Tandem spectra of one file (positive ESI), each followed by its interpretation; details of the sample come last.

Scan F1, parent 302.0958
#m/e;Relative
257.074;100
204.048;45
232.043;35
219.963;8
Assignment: Best formula C15H15N3O2S as [M+H]+; not identified further. It comes off at 3.8 min.
Peak assignments: 204.048 C11H10NOS+; 232.043 C12H10NO2S+; 257.074 C14H13N2OS+

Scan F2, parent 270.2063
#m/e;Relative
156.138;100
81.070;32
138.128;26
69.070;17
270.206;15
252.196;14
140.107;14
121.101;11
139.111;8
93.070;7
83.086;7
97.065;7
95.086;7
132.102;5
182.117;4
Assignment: Composition C15H28NO3+; not identified further. It comes off at 3.8 min.
Peak assignments: 69.070 C5H9+; 81.070 C6H9+; 83.086 C6H11+; 93.070 C7H9+; 95.086 C7H11+; 97.065 C6H9O+; 121.101 C9H13+; 132.102 C6H14NO2+; 138.128 C9H16N+; 139.111 C9H15O+; 140.107 C8H14NO+; 156.138 C9H18NO+; 182.117 C10H16NO2+; 252.196 C15H26NO2+; 270.206 C15H28NO3+ (precursor)

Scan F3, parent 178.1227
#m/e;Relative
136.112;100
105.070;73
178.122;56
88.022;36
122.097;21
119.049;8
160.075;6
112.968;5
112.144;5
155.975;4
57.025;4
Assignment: Likely formula C11H15NO ([M+H]+, ion C11H16NO+). It comes off at 3.8 min.
Peak assignments: 105.070 C8H9+; 119.049 C8H7O+; 122.097 C8H12N+; 136.112 C9H14N+; 178.122 C11H16NO+ (precursor)

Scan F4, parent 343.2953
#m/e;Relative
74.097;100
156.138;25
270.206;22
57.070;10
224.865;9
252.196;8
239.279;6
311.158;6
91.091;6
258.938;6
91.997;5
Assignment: Composition C19H39N2O3+; not identified further. It comes off at 3.8 min.
Peak assignments: 57.070 C4H9+; 74.097 C4H12N+; 156.138 C9H18NO+; 270.206 C15H28NO3+

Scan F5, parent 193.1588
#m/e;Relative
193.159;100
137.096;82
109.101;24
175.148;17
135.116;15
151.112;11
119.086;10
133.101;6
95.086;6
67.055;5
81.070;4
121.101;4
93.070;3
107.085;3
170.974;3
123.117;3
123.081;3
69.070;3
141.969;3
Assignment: Likely formula C13H20O ([M+H]+, ion C13H21O+). It comes off at 4.0 min.
Structure candidates for C13H20O [M+H]+, most likely first: Ionone, CC(=O)C=CC1C(C)=CCCC1(C)C (0.42); 3,5,5-trimethyl-6-(2-methylprop-1-enyl)cyclohex-3-en-1-one, CC(C)=CC1C(=O)CC(C)=CC1(C)C (0.04); none of these (0.54)
Peak assignments: 67.055 C5H7+; 81.070 C6H9+; 93.070 C7H9+; 95.086 C7H11+; 109.101 C8H13+; 119.086 C9H11+; 121.101 C9H13+; 133.101 C10H13+; 135.116 C10H15+; 137.096 C9H13O+; 151.112 C10H15O+; 175.148 C13H19+; 193.159 C13H21O+ (precursor)

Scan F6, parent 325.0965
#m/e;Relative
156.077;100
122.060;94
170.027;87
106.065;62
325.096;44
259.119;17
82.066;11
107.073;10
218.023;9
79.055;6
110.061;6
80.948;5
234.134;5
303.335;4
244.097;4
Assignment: Likely formula C13H16N4O4S ([M+H]+, ion C13H17N4O4S+). It comes off at 4.0 min.
Structure candidates for C13H16N4O4S [M+H]+, most likely first: CNc1ccc(S(=O)(=O)Nc2cc(OC)nc(OC)n2)cc1 (in silico) (0.15); none of these (0.85)
Peak assignments: 79.055 C6H7+; 82.066 C5H8N+; 106.065 C7H8N+; 107.073 C7H9N+•; 110.061 C6H8NO+; 122.060 C7H8NO+; 156.077 C6H10N3O2+; 170.027 C7H8NO2S+; 218.023 C6H8N3O4S+; 259.119 C13H15N4O2+; 325.096 C13H17N4O4S+ (precursor)

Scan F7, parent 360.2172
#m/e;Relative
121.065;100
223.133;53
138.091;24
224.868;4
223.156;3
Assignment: Composition C21H30NO4+; not identified further. It comes off at 4.1 min.
Peak assignments: 121.065 C8H9O+; 138.091 C8H12NO+; 223.133 C13H19O3+

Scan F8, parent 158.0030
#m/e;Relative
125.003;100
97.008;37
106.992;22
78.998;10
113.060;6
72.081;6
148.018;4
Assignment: Unknown. It comes off at 4.1 min.

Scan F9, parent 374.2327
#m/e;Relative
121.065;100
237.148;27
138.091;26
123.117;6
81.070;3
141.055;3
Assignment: Composition C22H32NO4+; not identified further. It comes off at 4.4 min.
Peak assignments: 121.065 C8H9O+; 123.117 C9H15+; 138.091 C8H12NO+; 237.148 C14H21O3+

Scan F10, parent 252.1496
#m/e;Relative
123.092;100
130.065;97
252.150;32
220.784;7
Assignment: Likely formula C16H17N3 ([M+H]+, ion C16H18N3+). Likely class: Indoles and derivatives. It comes off at 4.4 min.
Peak assignments: 123.092 C7H11N2+; 130.065 C9H8N+; 252.150 C16H18N3+ (precursor)

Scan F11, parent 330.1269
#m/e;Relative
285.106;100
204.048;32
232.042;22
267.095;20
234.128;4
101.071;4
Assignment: Ion formula probably C17H20N3O2S+. It comes off at 4.5 min.
Structure candidates for C17H19N3O2S [M+H]+, most likely first: CC(C)C(NC(=O)c1cccc(Sc2ccccc2)n1)C(N)=O (in silico) (0.13); none of these (0.87)
Peak assignments: 101.071 C4H9N2O+; 204.048 C11H10NOS+; 234.128 C17H16N+; 267.095 C16H15N2S+; 285.106 C16H17N2OS+

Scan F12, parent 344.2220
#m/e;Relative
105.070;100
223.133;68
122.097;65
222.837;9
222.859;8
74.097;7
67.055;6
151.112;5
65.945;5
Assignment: Likely formula C21H29NO3 ([M+H]+, ion C21H30NO3+). It comes off at 4.6 min.
Peak assignments: 67.055 C5H7+; 74.097 C4H12N+; 105.070 C8H9+; 122.097 C8H12N+; 151.112 C10H15O+; 223.133 C13H19O3+

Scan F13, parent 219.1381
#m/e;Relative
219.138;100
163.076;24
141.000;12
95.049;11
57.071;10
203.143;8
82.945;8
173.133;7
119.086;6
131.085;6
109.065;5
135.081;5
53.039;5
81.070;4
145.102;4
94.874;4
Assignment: Composition C14H19O2+; not identified further. It comes off at 4.7 min.
Peak assignments: 53.039 C4H5+; 57.071 C4H9+; 81.070 C6H9+; 95.049 C6H7O+; 109.065 C7H9O+; 119.086 C9H11+; 131.085 C10H11+; 135.081 C9H11O+; 145.102 C11H13+; 163.076 C10H11O2+; 173.133 C13H17+; 219.138 C14H19O2+ (precursor)

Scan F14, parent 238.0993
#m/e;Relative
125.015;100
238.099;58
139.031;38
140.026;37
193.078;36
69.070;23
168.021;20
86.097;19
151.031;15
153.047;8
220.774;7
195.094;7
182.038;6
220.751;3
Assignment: Composition C13H17ClNO+; not identified further. It comes off at 4.8 min.
Peak assignments: 69.070 C5H9+; 86.097 C5H12N+; 125.015 C7H6Cl+; 139.031 C8H8Cl+; 140.026 C7H7ClN+; 151.031 C9H8Cl+; 153.047 C9H10Cl+; 168.021 C8H7ClNO+; 182.038 C9H9ClNO+; 193.078 C12H14Cl+; 195.094 C12H16Cl+; 238.099 C13H17ClNO+ (precursor)

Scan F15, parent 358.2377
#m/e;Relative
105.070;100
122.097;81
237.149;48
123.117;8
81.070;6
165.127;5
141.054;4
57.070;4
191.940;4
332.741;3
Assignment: Composition C22H32NO3+; not identified further. It comes off at 4.8 min.
Peak assignments: 81.070 C6H9+; 105.070 C8H9+; 122.097 C8H12N+; 123.117 C9H15+; 141.054 C7H9O3+; 165.127 C11H17O+; 237.149 C14H21O3+

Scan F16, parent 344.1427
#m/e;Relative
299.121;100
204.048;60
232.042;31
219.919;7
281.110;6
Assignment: Ion formula probably C18H22N3O2S+. It comes off at 4.8 min.
Peak assignments: 204.048 C11H10NOS+; 232.042 C12H10NO2S+; 281.110 C17H17N2S+; 299.121 C17H19N2OS+

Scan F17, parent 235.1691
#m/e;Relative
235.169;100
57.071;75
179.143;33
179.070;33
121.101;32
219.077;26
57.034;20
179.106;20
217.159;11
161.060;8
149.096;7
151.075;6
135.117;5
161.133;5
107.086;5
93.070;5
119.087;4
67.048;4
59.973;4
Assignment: Likely formula C15H22O2 ([M+H]+, ion C15H23O2+). It comes off at 5.1 min.
Peak assignments: 57.034 C3H5O+; 57.071 C4H9+; 93.070 C7H9+; 107.086 C8H11+; 121.101 C9H13+; 135.117 C10H15+; 149.096 C10H13O+; 151.075 C9H11O2+; 161.133 C12H17+; 179.106 C11H15O2+; 179.143 C12H19O+; 217.159 C15H21O+; 235.169 C15H23O2+ (precursor)

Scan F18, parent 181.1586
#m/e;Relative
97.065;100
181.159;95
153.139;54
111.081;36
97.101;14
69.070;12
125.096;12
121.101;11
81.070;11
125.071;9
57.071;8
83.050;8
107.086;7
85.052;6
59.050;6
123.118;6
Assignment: Composition C12H21O+; not identified further. It comes off at 5.2 min.
Peak assignments: 57.071 C4H9+; 59.050 C3H7O+; 69.070 C5H9+; 81.070 C6H9+; 83.050 C5H7O+; 97.065 C6H9O+; 97.101 C7H13+; 107.086 C8H11+; 111.081 C7H11O+; 121.101 C9H13+; 123.118 C9H15+; 125.096 C8H13O+; 181.159 C12H21O+ (precursor)

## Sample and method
Species: Bacillus subtilis
MS platform: Q Exactive HF
Preparation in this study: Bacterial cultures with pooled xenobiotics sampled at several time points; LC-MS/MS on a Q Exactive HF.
Method: Q Exactive HF
Time: time point 9
Study: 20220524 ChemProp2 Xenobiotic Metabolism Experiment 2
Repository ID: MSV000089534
